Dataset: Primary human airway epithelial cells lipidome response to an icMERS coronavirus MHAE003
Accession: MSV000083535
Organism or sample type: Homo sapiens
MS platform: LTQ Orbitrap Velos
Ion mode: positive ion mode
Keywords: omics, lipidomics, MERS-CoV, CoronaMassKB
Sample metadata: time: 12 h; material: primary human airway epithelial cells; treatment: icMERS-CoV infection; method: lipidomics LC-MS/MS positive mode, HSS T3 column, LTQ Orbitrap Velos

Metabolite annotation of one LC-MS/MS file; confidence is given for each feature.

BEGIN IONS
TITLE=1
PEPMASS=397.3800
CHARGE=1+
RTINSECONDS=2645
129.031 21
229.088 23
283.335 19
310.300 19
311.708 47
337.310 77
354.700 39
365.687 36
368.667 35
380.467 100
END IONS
No confident match or formula.

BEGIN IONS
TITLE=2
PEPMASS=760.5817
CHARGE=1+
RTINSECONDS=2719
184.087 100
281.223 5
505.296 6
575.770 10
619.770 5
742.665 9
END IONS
The ion is C42H83NO8P+. Likely class: Glycerophospholipids.
Peak assignments: 281.223: C14H34O3P+

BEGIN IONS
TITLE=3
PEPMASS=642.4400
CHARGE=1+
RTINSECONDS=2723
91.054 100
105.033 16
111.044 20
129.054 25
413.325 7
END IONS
Likely formula C38H56O7 ([M+NH4]+, ion C38H60NO7+).
Peak assignments: 91.054: C7H7+; 105.033: C7H5O+; 111.044: C6H7O2+; 129.054: C6H9O3+; 413.325: C24H45O5+
Possible structures for C38H56O7 [M+NH4]+ (probability): 7% CCCCCCCCCCCCCCCCCC(=O)OCC(O)C1OC(c2ccccc2)OC2COC(c3ccccc3)OC21; 4% CC(C)CCCCCCCCCCCCCCC(=O)OCC(O)C1OC(c2ccccc2)OC2COC(c3ccccc3)OC21; 89% other

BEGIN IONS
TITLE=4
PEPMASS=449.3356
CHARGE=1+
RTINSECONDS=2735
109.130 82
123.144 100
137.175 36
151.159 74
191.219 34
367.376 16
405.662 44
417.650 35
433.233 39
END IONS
Unassigned.

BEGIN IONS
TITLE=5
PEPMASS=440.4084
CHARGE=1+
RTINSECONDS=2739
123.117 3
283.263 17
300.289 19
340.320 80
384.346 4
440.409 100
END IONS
Likely formula C27H53NO3 ([M+H]+, ion C27H54NO3+).
Peak assignments: 123.117: C9H15+; 283.263: C18H35O2+; 300.289: C18H38NO2+; 340.320: C21H42NO2+; 384.346: C23H46NO3+; 440.409: C27H54NO3+ (precursor)
Possible structures for C27H53NO3 [M+H]+ (probability): 20% CCCCCCCCCCCCCCCC(=O)OCCN1C(C)(C)CC(O)CC1(C)C (in silico); 80% other
